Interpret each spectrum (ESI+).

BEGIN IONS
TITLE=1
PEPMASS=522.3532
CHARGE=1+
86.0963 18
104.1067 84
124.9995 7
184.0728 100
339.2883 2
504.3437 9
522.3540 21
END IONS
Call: Level 3: LPC 18:1 | C26H52NO7P | [M+H]+. RT = 5.2 min.
Assigned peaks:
m/z 86.0963 C5H12N+
m/z 104.1067 C5H14NO+
m/z 124.9995 C2H6O4P+
m/z 184.0728 C5H15NO4P+
m/z 504.3437 C26H51NO6P+ (H2O lost)
m/z 522.3540 precursor

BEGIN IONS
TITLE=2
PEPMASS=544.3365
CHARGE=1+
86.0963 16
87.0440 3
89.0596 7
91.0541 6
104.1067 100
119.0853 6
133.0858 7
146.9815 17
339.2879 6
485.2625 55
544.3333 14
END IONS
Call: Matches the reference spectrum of LPC 18:1: C26H52NO7P, ion [M+Na]+. Compound class: lysophosphatidylcholine. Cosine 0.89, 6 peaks. RT = 5.2 min.
Assigned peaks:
m/z 86.0963 C5H12N+
m/z 104.1067 C5H14NO+
m/z 146.9815 C2H5NaO4P+
m/z 485.2625 C23H43NaO7P+ (C3H9N lost)
m/z 544.3333 precursor

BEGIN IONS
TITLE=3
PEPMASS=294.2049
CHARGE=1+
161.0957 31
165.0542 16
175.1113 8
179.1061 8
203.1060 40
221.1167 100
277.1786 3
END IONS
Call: The ion is C17H28NO3+. Likely class: Benzene and substituted derivatives. RT = 5.2 min.
Assigned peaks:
m/z 161.0957 C11H13O+ (C6H15NO2 lost)
m/z 165.0542 C9H9O3+ (C8H19N lost)
m/z 175.1113 C12H15O+ (C5H13NO2 lost)
m/z 179.1061 C11H15O2+ (C6H13NO lost)
m/z 221.1167 C13H17O3+ (C4H11N lost)

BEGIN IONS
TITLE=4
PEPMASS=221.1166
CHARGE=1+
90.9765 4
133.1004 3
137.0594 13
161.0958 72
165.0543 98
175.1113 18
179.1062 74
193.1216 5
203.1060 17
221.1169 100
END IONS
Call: The ion is C13H17O3+. RT = 5.2 min.
Assigned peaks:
m/z 137.0594 C8H9O2+ (C5H8O lost)
m/z 161.0958 C11H13O+ (C2H4O2 lost)
m/z 165.0543 C9H9O3+ (C4H8 lost)
m/z 175.1113 C12H15O+ (CH2O2 lost)
m/z 179.1062 C11H15O2+ (C2H2O lost)
m/z 193.1216 C12H17O2+ (CO lost)
m/z 203.1060 C13H15O2+ (H2O lost)
m/z 221.1169 precursor

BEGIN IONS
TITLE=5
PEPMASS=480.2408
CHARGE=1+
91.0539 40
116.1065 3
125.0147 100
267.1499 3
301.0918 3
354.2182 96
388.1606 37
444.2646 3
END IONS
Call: No annotation. RT = 5.3 min

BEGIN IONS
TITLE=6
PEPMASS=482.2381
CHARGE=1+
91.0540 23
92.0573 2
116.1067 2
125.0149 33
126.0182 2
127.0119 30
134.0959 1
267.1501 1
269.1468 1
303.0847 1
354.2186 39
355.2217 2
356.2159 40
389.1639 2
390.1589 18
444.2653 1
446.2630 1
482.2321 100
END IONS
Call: No annotation. RT = 5.3 min

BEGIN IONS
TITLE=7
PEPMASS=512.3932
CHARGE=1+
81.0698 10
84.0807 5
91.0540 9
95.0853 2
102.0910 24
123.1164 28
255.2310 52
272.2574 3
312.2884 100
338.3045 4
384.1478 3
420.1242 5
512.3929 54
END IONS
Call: Tentative composition C29H54NO6+. RT = 5.3 min.
Assigned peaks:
m/z 81.0698 C6H9+
m/z 84.0807 C5H10N+
m/z 91.0540 C7H7+
m/z 102.0910 C5H12NO+
m/z 123.1164 C9H15+
m/z 255.2310 C16H31O2+
m/z 312.2884 C19H38NO2+
m/z 338.3045 C21H40NO2+ (C8H14O4 lost)
m/z 512.3929 precursor

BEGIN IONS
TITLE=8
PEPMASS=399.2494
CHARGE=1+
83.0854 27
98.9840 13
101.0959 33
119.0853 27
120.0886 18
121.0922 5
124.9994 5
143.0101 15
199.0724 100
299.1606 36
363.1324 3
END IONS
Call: Tentative: Tri(butoxyethyl)phosphate (C18H39O7P, [M+H]+), CCCCOCCOP(=O)(OCCOCCCC)OCCOCCCC, or a close isomer. (Organic phosphoric acids and derivatives). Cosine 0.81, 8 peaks. RT = 5.3 min.
Assigned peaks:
m/z 83.0854 C6H11+
m/z 98.9840 H4O4P+
m/z 101.0959 C6H13O+
m/z 124.9994 C2H6O4P+
m/z 143.0101 C2H8O5P+
m/z 199.0724 C6H16O5P+
m/z 299.1606 C12H28O6P+ (C6H12O lost)

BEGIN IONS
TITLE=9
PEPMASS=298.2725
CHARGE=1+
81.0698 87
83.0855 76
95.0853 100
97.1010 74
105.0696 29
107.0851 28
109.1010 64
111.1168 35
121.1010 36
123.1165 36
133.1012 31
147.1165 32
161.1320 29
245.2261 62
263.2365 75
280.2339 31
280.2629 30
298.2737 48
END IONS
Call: The ion is C18H36NO2+. Likely class: Fatty Acyls. RT = 5.4 min.
Assigned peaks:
m/z 81.0698 C6H9+
m/z 83.0855 C6H11+
m/z 95.0853 C7H11+
m/z 97.1010 C7H13+
m/z 105.0696 C8H9+ (C10H27NO2 lost)
m/z 107.0851 C8H11+ (C10H25NO2 lost)
m/z 109.1010 C8H13+ (C10H23NO2 lost)
m/z 111.1168 C8H15+ (C10H21NO2 lost)
m/z 121.1010 C9H13+ (C9H23NO2 lost)
m/z 123.1165 C9H15+ (C9H21NO2 lost)
m/z 133.1012 C10H13+ (C8H23NO2 lost)
m/z 147.1165 C11H15+ (C7H21NO2 lost)
m/z 161.1320 C12H17+ (C6H19NO2 lost)
m/z 245.2261 C18H29+ (2 H2O + NH3 lost)
m/z 263.2365 C18H31O+ (H2O + NH3 lost)
m/z 280.2629 C18H34NO+ (H2O lost)
m/z 298.2737 precursor

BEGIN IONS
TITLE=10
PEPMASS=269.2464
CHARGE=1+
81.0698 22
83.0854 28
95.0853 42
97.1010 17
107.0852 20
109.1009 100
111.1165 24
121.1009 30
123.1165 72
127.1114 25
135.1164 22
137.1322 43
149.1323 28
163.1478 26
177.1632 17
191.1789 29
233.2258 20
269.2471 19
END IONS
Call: Likely formula C17H32O2 ([M+H]+, ion C17H33O2+). RT = 5.4 min.
Assigned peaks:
m/z 81.0698 C6H9+ (C11H24O2 lost)
m/z 83.0854 C6H11+ (C11H22O2 lost)
m/z 95.0853 C7H11+ (C10H22O2 lost)
m/z 97.1010 C7H13+ (C10H20O2 lost)
m/z 107.0852 C8H11+ (C9H22O2 lost)
m/z 109.1009 C8H13+ (C9H20O2 lost)
m/z 111.1165 C8H15+ (C9H18O2 lost)
m/z 121.1009 C9H13+ (C8H20O2 lost)
m/z 123.1165 C9H15+ (C8H18O2 lost)
m/z 127.1114 C8H15O+ (C9H18O lost)
m/z 135.1164 C10H15+ (C7H18O2 lost)
m/z 137.1322 C10H17+ (C7H16O2 lost)
m/z 191.1789 C14H23+ (C3H10O2 lost)
m/z 233.2258 C17H29+ (2 H2O lost)
m/z 269.2471 precursor

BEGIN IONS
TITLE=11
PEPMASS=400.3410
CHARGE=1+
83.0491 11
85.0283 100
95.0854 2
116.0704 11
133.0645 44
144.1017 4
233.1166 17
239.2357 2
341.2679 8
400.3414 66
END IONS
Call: Fragments are those of a acylcarnitine. Mass fits CAR 16:0, C23H45NO4, as [M+H]+. Branching and the place of the chain on the backbone are not determined. RT = 5.5 min.
Assigned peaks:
m/z 83.0491 C5H7O+
m/z 85.0283 C4H5O2+
m/z 116.0704 C5H10NO2+
m/z 133.0645 C9H9O+
m/z 341.2679 C20H37O4+ (C3H9N lost)
m/z 400.3414 precursor

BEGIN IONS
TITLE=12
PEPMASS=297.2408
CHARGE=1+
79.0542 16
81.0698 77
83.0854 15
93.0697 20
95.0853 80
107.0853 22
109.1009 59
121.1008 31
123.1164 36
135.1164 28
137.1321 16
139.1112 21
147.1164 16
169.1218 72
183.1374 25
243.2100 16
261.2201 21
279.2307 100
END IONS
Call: The ion is C18H33O3+. RT = 5.5 min.
Assigned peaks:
m/z 79.0542 C6H7+
m/z 81.0698 C6H9+
m/z 83.0854 C6H11+
m/z 93.0697 C7H9+
m/z 95.0853 C7H11+
m/z 107.0853 C8H11+ (C10H22O3 lost)
m/z 109.1009 C8H13+ (C10H20O3 lost)
m/z 121.1008 C9H13+ (C9H20O3 lost)
m/z 123.1164 C9H15+ (C9H18O3 lost)
m/z 135.1164 C10H15+ (C8H18O3 lost)
m/z 137.1321 C10H17+ (C8H16O3 lost)
m/z 139.1112 C9H15O+ (C9H18O2 lost)
m/z 147.1164 C11H15+ (C7H18O3 lost)
m/z 169.1218 C10H17O2+ (C8H16O lost)
m/z 183.1374 C11H19O2+ (C7H14O lost)
m/z 243.2100 C18H27+ (3 H2O lost)
m/z 261.2201 C18H29O+ (2 H2O lost)
m/z 279.2307 C18H31O2+ (H2O lost)

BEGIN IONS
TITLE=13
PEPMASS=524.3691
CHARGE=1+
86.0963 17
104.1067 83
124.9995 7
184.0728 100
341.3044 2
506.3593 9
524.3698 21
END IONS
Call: Lipid: LPC 18:0 (C26H54NO7P, [M+H]+). RT = 5.6 min.
Assigned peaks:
m/z 86.0963 C5H12N+
m/z 104.1067 C5H14NO+
m/z 124.9995 C2H6O4P+
m/z 184.0728 C5H15NO4P+
m/z 506.3593 C26H53NO6P+ (H2O lost)
m/z 524.3698 precursor

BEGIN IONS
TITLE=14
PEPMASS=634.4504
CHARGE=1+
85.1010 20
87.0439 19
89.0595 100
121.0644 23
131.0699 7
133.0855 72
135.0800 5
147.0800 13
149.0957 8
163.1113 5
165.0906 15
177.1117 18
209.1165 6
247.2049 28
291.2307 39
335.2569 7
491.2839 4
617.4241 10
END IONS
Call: Nonoxynol-9, C33H60O10, [M+NH4]+, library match (level 2). SMILES CCCCCCCCCc1ccc(OCCOCCOCCOCCOCCOCCOCCOCCOCCO)cc1. Class: Phenol ethers. RT = 5.6 min.
Assigned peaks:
m/z 85.1010 C6H13+
m/z 87.0439 C4H7O2+
m/z 89.0595 C4H9O2+
m/z 121.0644 C8H9O+
m/z 131.0699 C6H11O3+
m/z 133.0855 C6H13O3+
m/z 135.0800 C9H11O+
m/z 147.0800 C10H11O+
m/z 149.0957 C10H13O+
m/z 163.1113 C11H15O+
m/z 165.0906 C10H13O2+
m/z 177.1117 C8H17O4+
m/z 209.1165 C12H17O3+
m/z 247.2049 C17H27O+
m/z 291.2307 C19H31O2+
m/z 335.2569 C21H35O3+
m/z 491.2839 C24H43O10+ (C9H21N lost)
m/z 617.4241 C33H61O10+ (NH3 lost)

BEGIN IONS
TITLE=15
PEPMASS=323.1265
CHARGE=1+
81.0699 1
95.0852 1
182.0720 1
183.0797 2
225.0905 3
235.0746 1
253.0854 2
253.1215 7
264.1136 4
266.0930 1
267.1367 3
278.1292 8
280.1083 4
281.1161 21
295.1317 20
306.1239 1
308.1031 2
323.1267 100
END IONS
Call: The ion is C20H19O4+. RT = 5.6 min.
Assigned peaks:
m/z 81.0699 C6H9+
m/z 95.0852 C7H11+
m/z 183.0797 C13H11O+ (C7H8O3 lost)
m/z 225.0905 C15H13O2+ (C5H6O2 lost)
m/z 235.0746 C16H11O2+ (C4H8O2 lost)
m/z 253.0854 C16H13O3+ (C4H6O lost)
m/z 253.1215 C17H17O2+ (C3H2O2 lost)
m/z 264.1136 C18H16O2+•
m/z 267.1367 C18H19O2+ (C2O2 lost)
m/z 278.1292 C19H18O2+•
m/z 280.1083 C18H16O3+•
m/z 281.1161 C18H17O3+ (C2H2O lost)
m/z 295.1317 C19H19O3+ (CO lost)
m/z 323.1267 precursor

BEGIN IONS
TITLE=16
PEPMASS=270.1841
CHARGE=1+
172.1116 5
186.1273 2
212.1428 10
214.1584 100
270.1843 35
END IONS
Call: Likely formula C18H23NO ([M+H]+, ion C18H24NO+). Likely class: Indoles and derivatives. RT = 5.6 min.
Assigned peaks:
m/z 172.1116 C12H14N+ (C6H10O lost)
m/z 212.1428 C15H18N+ (C3H6O lost)
m/z 214.1584 C15H20N+ (C3H4O lost)
m/z 270.1843 precursor

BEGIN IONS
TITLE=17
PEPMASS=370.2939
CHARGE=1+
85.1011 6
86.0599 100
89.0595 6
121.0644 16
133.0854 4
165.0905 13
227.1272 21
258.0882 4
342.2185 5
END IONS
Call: The ion is C21H40NO4+. RT = 5.6 min.
Assigned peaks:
m/z 85.1011 C6H13+
m/z 86.0599 C4H8NO+
m/z 121.0644 C8H9O+
m/z 165.0905 C10H13O2+
m/z 227.1272 C12H19O4+ (C9H21N lost)

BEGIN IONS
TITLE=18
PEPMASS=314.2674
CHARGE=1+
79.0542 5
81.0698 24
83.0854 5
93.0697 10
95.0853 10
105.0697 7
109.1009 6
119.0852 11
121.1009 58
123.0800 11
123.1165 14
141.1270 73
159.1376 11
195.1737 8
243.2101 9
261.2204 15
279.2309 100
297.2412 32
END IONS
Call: The ion is C18H36NO3+. RT = 5.7 min.
Assigned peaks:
m/z 79.0542 C6H7+
m/z 81.0698 C6H9+
m/z 83.0854 C6H11+
m/z 93.0697 C7H9+
m/z 95.0853 C7H11+
m/z 105.0697 C8H9+
m/z 109.1009 C8H13+
m/z 119.0852 C9H11+ (C9H25NO3 lost)
m/z 121.1009 C9H13+ (C9H23NO3 lost)
m/z 123.0800 C8H11O+ (C10H25NO2 lost)
m/z 123.1165 C9H15+ (C9H21NO3 lost)
m/z 141.1270 C9H17O+ (C9H19NO2 lost)
m/z 159.1376 C9H19O2+ (C9H17NO lost)
m/z 195.1737 C13H23O+ (C5H13NO2 lost)
m/z 243.2101 C18H27+ (H9NO3 lost)
m/z 261.2204 C18H29O+ (2 H2O + NH3 lost)
m/z 279.2309 C18H31O2+ (H2O + NH3 lost)
m/z 297.2412 C18H33O3+ (NH3 lost)

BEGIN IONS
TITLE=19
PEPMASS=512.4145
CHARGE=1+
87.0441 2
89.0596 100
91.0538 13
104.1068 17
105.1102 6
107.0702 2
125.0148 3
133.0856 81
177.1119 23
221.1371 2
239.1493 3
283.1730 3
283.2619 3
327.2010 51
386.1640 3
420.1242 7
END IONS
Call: Likely formula C26H54O8 ([M+NH4]+, ion C26H58NO8+). Likely class: Organooxygen compounds. RT = 5.7 min.
Structure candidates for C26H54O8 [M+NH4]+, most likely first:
30% Dodecylheptaglycol, CCCCCCCCCCCCOCCOCCOCCOCCOCCOCCOCCO
5% CCCCCCCCCCC(C)OCCOCCOCCOCCOCCOCCOCCO (in silico)
65% none of these
Assigned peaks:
m/z 89.0596 C4H9O2+
m/z 91.0538 C7H7+
m/z 133.0856 C6H13O3+
m/z 177.1119 C8H17O4+
m/z 327.2010 C14H31O8+ (C12H27N lost)

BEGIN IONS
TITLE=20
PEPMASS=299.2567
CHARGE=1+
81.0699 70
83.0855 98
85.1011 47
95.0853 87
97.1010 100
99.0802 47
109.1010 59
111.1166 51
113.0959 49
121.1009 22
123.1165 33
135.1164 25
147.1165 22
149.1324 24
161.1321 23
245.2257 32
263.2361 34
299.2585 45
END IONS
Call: The ion is C18H35O3+. RT = 5.7 min.
Assigned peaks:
m/z 81.0699 C6H9+
m/z 83.0855 C6H11+
m/z 85.1011 C6H13+
m/z 95.0853 C7H11+
m/z 97.1010 C7H13+
m/z 99.0802 C6H11O+
m/z 109.1010 C8H13+ (C10H22O3 lost)
m/z 111.1166 C8H15+ (C10H20O3 lost)
m/z 113.0959 C7H13O+ (C11H22O2 lost)
m/z 121.1009 C9H13+ (C9H22O3 lost)
m/z 123.1165 C9H15+ (C9H20O3 lost)
m/z 135.1164 C10H15+ (C8H20O3 lost)
m/z 147.1165 C11H15+ (C7H20O3 lost)
m/z 149.1324 C11H17+ (C7H18O3 lost)
m/z 161.1321 C12H17+ (C6H18O3 lost)
m/z 245.2257 C18H29+ (3 H2O lost)
m/z 263.2361 C18H31O+ (2 H2O lost)
m/z 299.2585 precursor

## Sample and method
Species: Homo sapiens
Mass spectrometer: Q Exactive
Extract: methanol-water (1:1)
Material: tooth powder
Method: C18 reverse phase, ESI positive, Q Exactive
Clinical group: no disease reported
Project: phase2 1000 teeth
Tags: Teeth, Stains
